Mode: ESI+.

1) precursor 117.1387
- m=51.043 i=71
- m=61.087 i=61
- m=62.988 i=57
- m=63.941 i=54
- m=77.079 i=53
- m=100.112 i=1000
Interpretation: Likely formula C6H16N2 ([M+H]+, ion C6H17N2+). Class: Organonitrogen compounds. Retention time: 59.7 min.
Peak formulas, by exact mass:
  100.112 C6H14N+ (loss of NH3)
Ranked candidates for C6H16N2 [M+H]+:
  1,6-Hexanediamine, NCCCCCCN: 0.47
  2-ethylbutane-1,3-diamine, CCC(CN)C(C)N: 0.05
  N',N'-diethylethane-1,2-diamine, CCN(CC)CCN: 0.04
  not listed: 0.44

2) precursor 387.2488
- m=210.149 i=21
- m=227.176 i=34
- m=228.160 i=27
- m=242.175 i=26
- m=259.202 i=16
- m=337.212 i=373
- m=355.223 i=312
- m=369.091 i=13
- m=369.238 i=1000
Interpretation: Likely formula C19H34N2O6 ([M+H]+, ion C19H35N2O6+). Retention time: 59.9 min.
Peak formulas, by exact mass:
  337.212 C18H29N2O4+ (loss of CH6O2)
  355.223 C18H31N2O5+ (loss of CH4O)
  369.238 C19H33N2O5+ (loss of H2O)
Ranked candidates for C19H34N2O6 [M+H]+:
  COC(=O)CCCCC(=O)NCCCCCCNC(=O)CCCCC(=O)O (in silico): 0.14
  not listed: 0.86

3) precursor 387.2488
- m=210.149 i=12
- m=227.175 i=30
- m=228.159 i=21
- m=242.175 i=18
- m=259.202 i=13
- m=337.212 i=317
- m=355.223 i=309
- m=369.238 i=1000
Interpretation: Likely formula C19H34N2O6 ([M+H]+, ion C19H35N2O6+). Retention time: 60.5 min.
Peak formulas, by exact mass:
  337.212 C18H29N2O4+ (loss of CH6O2)
  355.223 C18H31N2O5+ (loss of CH4O)
  369.238 C19H33N2O5+ (loss of H2O)
Ranked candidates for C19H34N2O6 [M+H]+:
  COC(=O)CCCCC(=O)NCCCCCCNC(=O)CCCCC(=O)O (in silico): 0.14
  not listed: 0.86

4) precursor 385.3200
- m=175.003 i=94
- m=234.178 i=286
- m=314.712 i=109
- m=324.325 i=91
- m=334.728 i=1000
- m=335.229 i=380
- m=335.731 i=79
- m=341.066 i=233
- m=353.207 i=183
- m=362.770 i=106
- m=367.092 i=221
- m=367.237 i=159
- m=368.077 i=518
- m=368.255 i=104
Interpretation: Unknown. Retention time: 60.7 min.

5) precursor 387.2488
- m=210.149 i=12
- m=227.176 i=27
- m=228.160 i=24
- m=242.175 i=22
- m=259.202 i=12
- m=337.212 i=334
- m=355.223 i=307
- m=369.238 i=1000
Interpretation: Likely formula C19H34N2O6 ([M+H]+, ion C19H35N2O6+). Retention time: 61.1 min.
Peak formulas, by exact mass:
  337.212 C18H29N2O4+ (loss of CH6O2)
  355.223 C18H31N2O5+ (loss of CH4O)
  369.238 C19H33N2O5+ (loss of H2O)
Ranked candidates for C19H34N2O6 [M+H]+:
  COC(=O)CCCCC(=O)NCCCCCCNC(=O)CCCCC(=O)O (in silico): 0.14
  not listed: 0.86

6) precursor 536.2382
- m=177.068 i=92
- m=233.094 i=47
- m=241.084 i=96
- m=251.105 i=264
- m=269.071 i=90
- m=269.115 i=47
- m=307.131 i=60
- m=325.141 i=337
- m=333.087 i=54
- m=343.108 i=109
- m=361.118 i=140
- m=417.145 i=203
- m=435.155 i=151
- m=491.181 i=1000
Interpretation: Unassigned. Retention time: 61.3 min.

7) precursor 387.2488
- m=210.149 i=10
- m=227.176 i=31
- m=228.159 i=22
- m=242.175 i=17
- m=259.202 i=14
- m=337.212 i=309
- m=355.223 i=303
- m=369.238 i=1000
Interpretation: Likely formula C19H34N2O6 ([M+H]+, ion C19H35N2O6+). Retention time: 61.7 min.
Peak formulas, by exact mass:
  337.212 C18H29N2O4+ (loss of CH6O2)
  355.223 C18H31N2O5+ (loss of CH4O)
  369.238 C19H33N2O5+ (loss of H2O)
Ranked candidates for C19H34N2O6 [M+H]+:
  COC(=O)CCCCC(=O)NCCCCCCNC(=O)CCCCC(=O)O (in silico): 0.14
  not listed: 0.86

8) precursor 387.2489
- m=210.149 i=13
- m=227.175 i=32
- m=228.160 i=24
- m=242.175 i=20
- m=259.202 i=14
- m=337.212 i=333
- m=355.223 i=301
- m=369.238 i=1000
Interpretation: Likely formula C19H34N2O6 ([M+H]+, ion C19H35N2O6+). Retention time: 62.3 min.
Peak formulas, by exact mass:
  337.212 C18H29N2O4+ (loss of CH6O2)
  355.223 C18H31N2O5+ (loss of CH4O)
  369.238 C19H33N2O5+ (loss of H2O)
Ranked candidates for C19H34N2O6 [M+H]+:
  COC(=O)CCCCC(=O)NCCCCCCNC(=O)CCCCC(=O)O (in silico): 0.14
  not listed: 0.86

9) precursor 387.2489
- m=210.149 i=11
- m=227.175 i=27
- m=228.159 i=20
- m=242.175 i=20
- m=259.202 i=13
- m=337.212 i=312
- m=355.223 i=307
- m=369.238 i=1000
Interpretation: Likely formula C19H34N2O6 ([M+H]+, ion C19H35N2O6+). Retention time: 62.9 min.
Peak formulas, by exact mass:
  337.212 C18H29N2O4+ (loss of CH6O2)
  355.223 C18H31N2O5+ (loss of CH4O)
  369.238 C19H33N2O5+ (loss of H2O)
Ranked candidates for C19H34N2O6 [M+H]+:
  COC(=O)CCCCC(=O)NCCCCCCNC(=O)CCCCC(=O)O (in silico): 0.14
  not listed: 0.86

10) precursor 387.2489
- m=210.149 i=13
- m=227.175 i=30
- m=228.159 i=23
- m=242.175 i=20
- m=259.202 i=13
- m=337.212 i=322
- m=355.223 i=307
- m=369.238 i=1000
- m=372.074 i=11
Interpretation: Likely formula C19H34N2O6 ([M+H]+, ion C19H35N2O6+). Retention time: 63.5 min.
Peak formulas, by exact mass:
  337.212 C18H29N2O4+ (loss of CH6O2)
  355.223 C18H31N2O5+ (loss of CH4O)
  369.238 C19H33N2O5+ (loss of H2O)
Ranked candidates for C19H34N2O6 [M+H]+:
  COC(=O)CCCCC(=O)NCCCCCCNC(=O)CCCCC(=O)O (in silico): 0.14
  not listed: 0.86

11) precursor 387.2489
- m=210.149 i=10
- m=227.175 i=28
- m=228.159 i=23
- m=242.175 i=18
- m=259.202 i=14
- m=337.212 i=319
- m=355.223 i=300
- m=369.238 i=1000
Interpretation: Likely formula C19H34N2O6 ([M+H]+, ion C19H35N2O6+). Retention time: 64.0 min.
Peak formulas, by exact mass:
  337.212 C18H29N2O4+ (loss of CH6O2)
  355.223 C18H31N2O5+ (loss of CH4O)
  369.238 C19H33N2O5+ (loss of H2O)
Ranked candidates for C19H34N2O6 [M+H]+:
  COC(=O)CCCCC(=O)NCCCCCCNC(=O)CCCCC(=O)O (in silico): 0.14
  not listed: 0.86

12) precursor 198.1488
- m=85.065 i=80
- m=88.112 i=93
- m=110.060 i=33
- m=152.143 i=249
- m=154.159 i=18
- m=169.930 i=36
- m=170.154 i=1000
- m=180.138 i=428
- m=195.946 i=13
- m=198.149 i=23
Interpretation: The ion is C11H20NO2+. Retention time: 64.4 min.
Peak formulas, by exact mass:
  85.065 C5H9O+ (loss of C6H11NO)
  88.112 C5H14N+ (loss of C6H6O2)
  152.143 C10H18N+ (loss of CH2O2)
  170.154 C10H20NO+ (loss of CO)
  180.138 C11H18NO+ (loss of H2O)
  198.149 precursor

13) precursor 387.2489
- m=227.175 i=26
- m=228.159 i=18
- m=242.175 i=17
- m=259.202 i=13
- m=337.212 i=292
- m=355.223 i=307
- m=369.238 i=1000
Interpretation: Likely formula C19H34N2O6 ([M+H]+, ion C19H35N2O6+). Retention time: 64.9 min.
Peak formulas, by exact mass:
  337.212 C18H29N2O4+ (loss of CH6O2)
  355.223 C18H31N2O5+ (loss of CH4O)
  369.238 C19H33N2O5+ (loss of H2O)
Ranked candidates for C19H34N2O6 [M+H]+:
  COC(=O)CCCCC(=O)NCCCCCCNC(=O)CCCCC(=O)O (in silico): 0.14
  not listed: 0.86

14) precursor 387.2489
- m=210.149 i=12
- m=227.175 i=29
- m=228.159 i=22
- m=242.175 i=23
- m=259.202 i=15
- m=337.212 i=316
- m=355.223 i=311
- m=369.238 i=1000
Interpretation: Likely formula C19H34N2O6 ([M+H]+, ion C19H35N2O6+). Retention time: 65.4 min.
Peak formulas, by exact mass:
  337.212 C18H29N2O4+ (loss of CH6O2)
  355.223 C18H31N2O5+ (loss of CH4O)
  369.238 C19H33N2O5+ (loss of H2O)
Ranked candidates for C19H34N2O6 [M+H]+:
  COC(=O)CCCCC(=O)NCCCCCCNC(=O)CCCCC(=O)O (in silico): 0.14
  not listed: 0.86

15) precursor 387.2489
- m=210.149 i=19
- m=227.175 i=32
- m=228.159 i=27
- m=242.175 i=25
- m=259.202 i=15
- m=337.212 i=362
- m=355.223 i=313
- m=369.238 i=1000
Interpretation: Likely formula C19H34N2O6 ([M+H]+, ion C19H35N2O6+). Retention time: 66.1 min.
Peak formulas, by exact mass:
  337.212 C18H29N2O4+ (loss of CH6O2)
  355.223 C18H31N2O5+ (loss of CH4O)
  369.238 C19H33N2O5+ (loss of H2O)
Ranked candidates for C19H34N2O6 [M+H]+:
  COC(=O)CCCCC(=O)NCCCCCCNC(=O)CCCCC(=O)O (in silico): 0.14
  not listed: 0.86

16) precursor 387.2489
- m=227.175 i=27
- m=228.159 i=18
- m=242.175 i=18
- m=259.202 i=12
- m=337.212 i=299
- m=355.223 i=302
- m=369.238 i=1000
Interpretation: Likely formula C19H34N2O6 ([M+H]+, ion C19H35N2O6+). Retention time: 66.7 min.
Peak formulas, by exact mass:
  337.212 C18H29N2O4+ (loss of CH6O2)
  355.223 C18H31N2O5+ (loss of CH4O)
  369.238 C19H33N2O5+ (loss of H2O)
Ranked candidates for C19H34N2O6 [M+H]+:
  COC(=O)CCCCC(=O)NCCCCCCNC(=O)CCCCC(=O)O (in silico): 0.14
  not listed: 0.86

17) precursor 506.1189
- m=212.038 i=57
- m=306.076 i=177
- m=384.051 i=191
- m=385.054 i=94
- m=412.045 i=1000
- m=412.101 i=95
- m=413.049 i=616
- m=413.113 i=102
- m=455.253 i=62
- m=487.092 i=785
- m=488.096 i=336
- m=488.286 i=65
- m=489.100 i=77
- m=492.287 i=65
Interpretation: Not annotated. Retention time: 67.1 min.

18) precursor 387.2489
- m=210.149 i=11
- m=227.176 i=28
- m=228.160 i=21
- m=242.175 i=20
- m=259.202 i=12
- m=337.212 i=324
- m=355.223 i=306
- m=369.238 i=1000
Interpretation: Likely formula C19H34N2O6 ([M+H]+, ion C19H35N2O6+). Retention time: 67.2 min.
Peak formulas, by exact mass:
  337.212 C18H29N2O4+ (loss of CH6O2)
  355.223 C18H31N2O5+ (loss of CH4O)
  369.238 C19H33N2O5+ (loss of H2O)
Ranked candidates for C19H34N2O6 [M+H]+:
  COC(=O)CCCCC(=O)NCCCCCCNC(=O)CCCCC(=O)O (in silico): 0.14
  not listed: 0.86

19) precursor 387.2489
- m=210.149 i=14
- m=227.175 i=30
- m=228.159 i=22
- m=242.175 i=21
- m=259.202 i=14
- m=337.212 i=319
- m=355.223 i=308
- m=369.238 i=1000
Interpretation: Likely formula C19H34N2O6 ([M+H]+, ion C19H35N2O6+). Retention time: 67.7 min.
Peak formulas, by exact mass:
  337.212 C18H29N2O4+ (loss of CH6O2)
  355.223 C18H31N2O5+ (loss of CH4O)
  369.238 C19H33N2O5+ (loss of H2O)
Ranked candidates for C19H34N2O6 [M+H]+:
  COC(=O)CCCCC(=O)NCCCCCCNC(=O)CCCCC(=O)O (in silico): 0.14
  not listed: 0.86

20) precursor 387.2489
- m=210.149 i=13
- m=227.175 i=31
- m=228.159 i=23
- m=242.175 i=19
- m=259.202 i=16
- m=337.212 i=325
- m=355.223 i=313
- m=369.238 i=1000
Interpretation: Likely formula C19H34N2O6 ([M+H]+, ion C19H35N2O6+). Retention time: 68.3 min.
Peak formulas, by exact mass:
  337.212 C18H29N2O4+ (loss of CH6O2)
  355.223 C18H31N2O5+ (loss of CH4O)
  369.238 C19H33N2O5+ (loss of H2O)
Ranked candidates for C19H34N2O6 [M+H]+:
  COC(=O)CCCCC(=O)NCCCCCCNC(=O)CCCCC(=O)O (in silico): 0.14
  not listed: 0.86

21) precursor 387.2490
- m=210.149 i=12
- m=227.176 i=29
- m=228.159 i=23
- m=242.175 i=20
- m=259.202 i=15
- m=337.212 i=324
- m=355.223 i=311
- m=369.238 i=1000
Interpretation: Likely formula C19H34N2O6 ([M+H]+, ion C19H35N2O6+). Retention time: 68.9 min.
Peak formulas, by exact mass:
  337.212 C18H29N2O4+ (loss of CH6O2)
  355.223 C18H31N2O5+ (loss of CH4O)
  369.238 C19H33N2O5+ (loss of H2O)
Ranked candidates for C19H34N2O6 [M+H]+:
  COC(=O)CCCCC(=O)NCCCCCCNC(=O)CCCCC(=O)O (in silico): 0.14
  not listed: 0.86

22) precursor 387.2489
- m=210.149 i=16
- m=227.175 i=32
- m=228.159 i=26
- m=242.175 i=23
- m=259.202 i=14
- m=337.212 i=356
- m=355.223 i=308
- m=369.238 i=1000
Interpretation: Likely formula C19H34N2O6 ([M+H]+, ion C19H35N2O6+). Retention time: 69.5 min.
Peak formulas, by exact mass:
  337.212 C18H29N2O4+ (loss of CH6O2)
  355.223 C18H31N2O5+ (loss of CH4O)
  369.238 C19H33N2O5+ (loss of H2O)
Ranked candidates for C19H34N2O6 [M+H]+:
  COC(=O)CCCCC(=O)NCCCCCCNC(=O)CCCCC(=O)O (in silico): 0.14
  not listed: 0.86

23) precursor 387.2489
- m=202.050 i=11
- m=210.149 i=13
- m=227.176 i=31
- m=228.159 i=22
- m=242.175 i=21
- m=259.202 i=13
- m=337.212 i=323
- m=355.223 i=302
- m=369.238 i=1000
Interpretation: Likely formula C19H34N2O6 ([M+H]+, ion C19H35N2O6+). Retention time: 70.0 min.
Peak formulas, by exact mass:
  337.212 C18H29N2O4+ (loss of CH6O2)
  355.223 C18H31N2O5+ (loss of CH4O)
  369.238 C19H33N2O5+ (loss of H2O)
Ranked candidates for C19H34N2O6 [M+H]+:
  COC(=O)CCCCC(=O)NCCCCCCNC(=O)CCCCC(=O)O (in silico): 0.14
  not listed: 0.86

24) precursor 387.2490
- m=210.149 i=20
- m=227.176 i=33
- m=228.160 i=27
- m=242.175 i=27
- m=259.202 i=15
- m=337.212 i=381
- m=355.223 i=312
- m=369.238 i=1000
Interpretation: Likely formula C19H34N2O6 ([M+H]+, ion C19H35N2O6+). Retention time: 70.6 min.
Peak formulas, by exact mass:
  337.212 C18H29N2O4+ (loss of CH6O2)
  355.223 C18H31N2O5+ (loss of CH4O)
  369.238 C19H33N2O5+ (loss of H2O)
Ranked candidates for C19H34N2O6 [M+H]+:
  COC(=O)CCCCC(=O)NCCCCCCNC(=O)CCCCC(=O)O (in silico): 0.14
  not listed: 0.86

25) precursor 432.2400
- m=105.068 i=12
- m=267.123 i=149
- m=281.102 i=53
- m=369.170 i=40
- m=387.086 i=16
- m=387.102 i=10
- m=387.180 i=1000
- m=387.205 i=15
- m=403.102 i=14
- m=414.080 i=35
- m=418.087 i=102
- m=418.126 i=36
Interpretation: No annotation. Retention time: 71.1 min.

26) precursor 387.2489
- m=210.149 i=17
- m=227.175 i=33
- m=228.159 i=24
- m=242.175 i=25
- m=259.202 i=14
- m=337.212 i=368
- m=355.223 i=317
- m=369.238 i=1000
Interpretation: Likely formula C19H34N2O6 ([M+H]+, ion C19H35N2O6+). Retention time: 71.2 min.
Peak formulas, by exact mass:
  337.212 C18H29N2O4+ (loss of CH6O2)
  355.223 C18H31N2O5+ (loss of CH4O)
  369.238 C19H33N2O5+ (loss of H2O)
Ranked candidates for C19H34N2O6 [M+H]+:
  COC(=O)CCCCC(=O)NCCCCCCNC(=O)CCCCC(=O)O (in silico): 0.14
  not listed: 0.86

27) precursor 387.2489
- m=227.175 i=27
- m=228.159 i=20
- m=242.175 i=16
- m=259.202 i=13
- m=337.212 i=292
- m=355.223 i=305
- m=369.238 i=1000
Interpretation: Likely formula C19H34N2O6 ([M+H]+, ion C19H35N2O6+). Retention time: 71.8 min.
Peak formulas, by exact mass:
  337.212 C18H29N2O4+ (loss of CH6O2)
  355.223 C18H31N2O5+ (loss of CH4O)
  369.238 C19H33N2O5+ (loss of H2O)
Ranked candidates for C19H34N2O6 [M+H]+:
  COC(=O)CCCCC(=O)NCCCCCCNC(=O)CCCCC(=O)O (in silico): 0.14
  not listed: 0.86

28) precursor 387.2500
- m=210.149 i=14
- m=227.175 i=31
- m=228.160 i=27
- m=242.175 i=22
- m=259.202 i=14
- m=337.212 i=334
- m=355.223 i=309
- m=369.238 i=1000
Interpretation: Likely formula C19H34N2O6 ([M+H]+, ion C19H35N2O6+). Retention time: 72.4 min.
Peak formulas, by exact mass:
  337.212 C18H29N2O4+ (loss of CH6O2)
  355.223 C18H31N2O5+ (loss of CH4O)
  369.238 C19H33N2O5+ (loss of H2O)
Ranked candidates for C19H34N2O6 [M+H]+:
  COC(=O)CCCCC(=O)NCCCCCCNC(=O)CCCCC(=O)O (in silico): 0.14
  not listed: 0.86

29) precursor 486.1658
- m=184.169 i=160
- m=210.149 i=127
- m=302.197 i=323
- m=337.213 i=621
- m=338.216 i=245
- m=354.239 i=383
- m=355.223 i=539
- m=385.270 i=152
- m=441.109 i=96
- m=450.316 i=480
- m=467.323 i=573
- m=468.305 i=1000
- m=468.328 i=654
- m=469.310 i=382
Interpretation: No annotation. Retention time: 72.6 min.

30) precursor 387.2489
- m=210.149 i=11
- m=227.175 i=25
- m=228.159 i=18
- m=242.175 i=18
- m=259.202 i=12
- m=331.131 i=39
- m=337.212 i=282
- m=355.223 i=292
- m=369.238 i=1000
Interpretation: Likely formula C19H34N2O6 ([M+H]+, ion C19H35N2O6+). Retention time: 72.9 min.
Peak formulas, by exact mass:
  337.212 C18H29N2O4+ (loss of CH6O2)
  355.223 C18H31N2O5+ (loss of CH4O)
  369.238 C19H33N2O5+ (loss of H2O)
Ranked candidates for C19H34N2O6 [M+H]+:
  COC(=O)CCCCC(=O)NCCCCCCNC(=O)CCCCC(=O)O (in silico): 0.14
  not listed: 0.86

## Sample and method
Source given for the study: environmental samples
MS platform: LTQ Orbitrap Velos Pro
Preparation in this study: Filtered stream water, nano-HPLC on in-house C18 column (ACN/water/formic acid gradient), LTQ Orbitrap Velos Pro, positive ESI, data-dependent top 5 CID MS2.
Setting: Alex Branch stream
Treatment: DBNPA biocide
Time: day 7
Material: stream water
Microcosm type: abiotic
Health: hydraulic fracturing impacted
Data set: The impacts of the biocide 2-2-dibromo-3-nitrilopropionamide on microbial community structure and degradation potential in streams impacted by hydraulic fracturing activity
